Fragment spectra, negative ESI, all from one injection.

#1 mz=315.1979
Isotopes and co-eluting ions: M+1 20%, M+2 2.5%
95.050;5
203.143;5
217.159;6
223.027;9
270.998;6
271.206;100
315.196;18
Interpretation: Level 3: C20H28O3 | [M-H]- | 15-deoxy-PGJ2 or isomer | CCCCCC=CC=C1C(=O)C=CC1CC=CCCCC(=O)O The isomer CCCCC=CC=CC1=C(C=CCCCCC(=O)O)CCC1=O fits about as well. Class: Lipids and lipid-like molecules / Fatty Acyls. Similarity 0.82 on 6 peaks. RT = 9.4 min Energy setting: 35.
Fragment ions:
- 315.196 C20H27O3- (precursor)
- 271.206 C19H27O- loss of CO2
- 217.159 C15H21O- loss of C5H6O2
- 203.143 C14H19O- loss of C6H8O2
- 95.050 C6H7O-

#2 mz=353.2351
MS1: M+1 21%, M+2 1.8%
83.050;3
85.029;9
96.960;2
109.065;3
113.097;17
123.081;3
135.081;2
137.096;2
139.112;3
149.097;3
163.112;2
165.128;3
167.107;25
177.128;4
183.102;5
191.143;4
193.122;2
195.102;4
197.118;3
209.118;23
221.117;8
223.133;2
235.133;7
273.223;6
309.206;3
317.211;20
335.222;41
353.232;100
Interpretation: Ion C20H33O5-, likely [M-H]- of C20H34O5; structure open. RT = 9.5 min Energy setting: 35.
Ranked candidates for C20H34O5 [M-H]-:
- alprostadil, CCCCCC(O)C=CC1C(O)CC(=O)C1CCCCCCC(=O)O: 6%
- 6-beta-Prostaglandin I1, CCCCCC(O)C=CC1C(O)CC2OC(CCCCC(=O)O)CC21: 4%
- something else: 90%
Fragment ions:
- 353.232 C20H33O5- (precursor)
- 335.222 C20H31O4- loss of H2O
- 317.211 C20H29O3- loss of 2 H2O
- 309.206 C18H29O4- loss of C2H4O
- 235.133 C14H19O3- loss of C6H14O2
- 223.133 C13H19O3- loss of C7H14O2
- 221.117 C13H17O3- loss of C7H16O2
- 209.118 C12H17O3- loss of C8H16O2
- 197.118 C11H17O3- loss of C9H16O2
- 195.102 C11H15O3- loss of C9H18O2
- 193.122 C12H17O2- loss of C8H16O3
- 191.143 C13H19O- loss of C7H14O4
- 183.102 C10H15O3- loss of C10H18O2
- 177.128 C12H17O- loss of C8H16O4
- 167.107 C10H15O2- loss of C10H18O3
- 165.128 C11H17O- loss of C9H16O4
- 163.112 C11H15O- loss of C9H18O4
- 149.097 C10H13O-
- 139.112 C9H15O-
- 137.096 C9H13O-
- 135.081 C9H11O-
- 123.081 C8H11O-
- 113.097 C7H13O-
- 109.065 C7H9O-
- 85.029 C4H5O2-
- 83.050 C5H7O-

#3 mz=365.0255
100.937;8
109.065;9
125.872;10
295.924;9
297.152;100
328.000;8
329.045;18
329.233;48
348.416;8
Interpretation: Unassigned. RT = 9.6 min Energy setting: 35.

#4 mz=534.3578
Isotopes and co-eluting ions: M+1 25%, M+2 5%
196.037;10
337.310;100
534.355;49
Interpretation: Fragments are those of a lysophosphatidylethanolamine. Mass fits LPE 22:1, C27H54NO7P, as [M-H]-. RT = 9.7 min Energy setting: 35.
Fragment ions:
- 534.355 C27H53NO7P- (precursor)
- 337.310 C22H41O2- loss of C5H12NO5P
- 196.037 C5H11NO5P-

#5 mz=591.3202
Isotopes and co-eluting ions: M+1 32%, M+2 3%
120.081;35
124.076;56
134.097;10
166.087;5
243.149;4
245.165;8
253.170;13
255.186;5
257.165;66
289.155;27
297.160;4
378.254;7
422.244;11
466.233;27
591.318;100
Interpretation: Ion C33H43N4O6-, likely [M-H]- of C33H44N4O6; structure open. Likely class: Tetrapyrroles and derivatives. RT = 9.7 min Energy setting: 35.
Ranked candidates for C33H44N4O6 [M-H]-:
- Urobilinogen, CCC1=C(C)C(Cc2[nH]c(Cc3[nH]c(CC4NC(=O)C(C)=C4CC)c(C)c3CCC(=O)O)c(CCC(=O)O)c2C)NC1=O: 43%
- CCC1=C(C)C(Cc2[nH]c(Cc3[nH]c(CC4NC(=O)C(CC)=C4C)c(C)c3CCC(=O)O)c(CCC(=O)O)c2C)NC1=O: 6%
- something else: 51%
Fragment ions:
- 591.318 C33H43N4O6- (precursor)
- 466.233 C26H32N3O5- loss of C7H11NO
- 422.244 C25H32N3O3- loss of C8H11NO3
- 378.254 C24H32N3O-
- 297.160 C18H21N2O2-
- 289.155 C16H21N2O3-
- 257.165 C16H21N2O-
- 255.186 C17H23N2-
- 253.170 C17H21N2-
- 245.165 C15H21N2O-
- 243.149 C15H19N2O-
- 166.087 C9H12NO2-
- 134.097 C9H12N-
- 124.076 C7H10NO-
- 120.081 C8H10N-

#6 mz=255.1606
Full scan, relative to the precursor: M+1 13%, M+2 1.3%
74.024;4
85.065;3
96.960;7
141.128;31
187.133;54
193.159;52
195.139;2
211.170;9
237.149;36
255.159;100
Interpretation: Ion C14H23O4-, likely [M-H]- of C14H24O4; structure open. Likely class: Fatty Acyls. RT = 9.7 min Energy setting: 35.
Fragment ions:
- 255.159 C14H23O4- (precursor)
- 237.149 C14H21O3- loss of H2O
- 211.170 C13H23O2- loss of CO2
- 195.139 C12H19O2- loss of C2H4O2
- 193.159 C13H21O- loss of CH2O3
- 187.133 C10H19O3- loss of C4H4O
- 141.128 C9H17O- loss of C5H6O3
- 85.065 C5H9O- loss of C9H14O3

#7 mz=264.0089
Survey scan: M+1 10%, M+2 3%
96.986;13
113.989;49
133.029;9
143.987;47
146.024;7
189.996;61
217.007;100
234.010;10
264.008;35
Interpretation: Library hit: Tizoxanide; C10H7N3O4S; [M-H]-; O=C(Nc1ncc([N+](=O)[O-])s1)c1ccccc1O. Regioisomers cannot be ruled out by MS2. Compound class: Benzene and substituted derivatives. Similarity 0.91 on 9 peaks. RT = 9.7 min Energy setting: 35.
Fragment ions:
- 264.008 C10H6N3O4S- (precursor)
- 143.987 C3H2N3O2S- loss of C7H4O2
- 133.029 C8H5O2- loss of C2HN3O2S
- 113.989 C3H2N2OS-•
- 96.986 C3HN2S- loss of C7H5NO4

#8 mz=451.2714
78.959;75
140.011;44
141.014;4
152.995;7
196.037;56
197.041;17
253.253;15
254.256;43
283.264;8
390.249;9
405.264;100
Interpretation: Ion formula C25H39O7-; adduct and structure open. Likely class: Steroids and steroid derivatives. RT = 9.7 min Energy setting: 35.
Fragment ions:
- 405.264 C24H37O5- loss of CH2O2
- 283.264 C18H35O2- loss of C7H4O5
- 253.253 C17H33O- loss of C8H6O6
- 196.037 C9H8O5-•
- 140.011 C6H4O4-•

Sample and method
Organism: Homo sapiens
Acquired on: Thermo Fusion Tribrid Orbitrap
Study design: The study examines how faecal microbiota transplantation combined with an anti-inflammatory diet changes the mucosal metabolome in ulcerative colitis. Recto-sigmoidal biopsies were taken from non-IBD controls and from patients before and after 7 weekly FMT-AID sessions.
Clinical group: non-IBD control
Material: colon biopsy
Treatment: none (non-IBD control)
This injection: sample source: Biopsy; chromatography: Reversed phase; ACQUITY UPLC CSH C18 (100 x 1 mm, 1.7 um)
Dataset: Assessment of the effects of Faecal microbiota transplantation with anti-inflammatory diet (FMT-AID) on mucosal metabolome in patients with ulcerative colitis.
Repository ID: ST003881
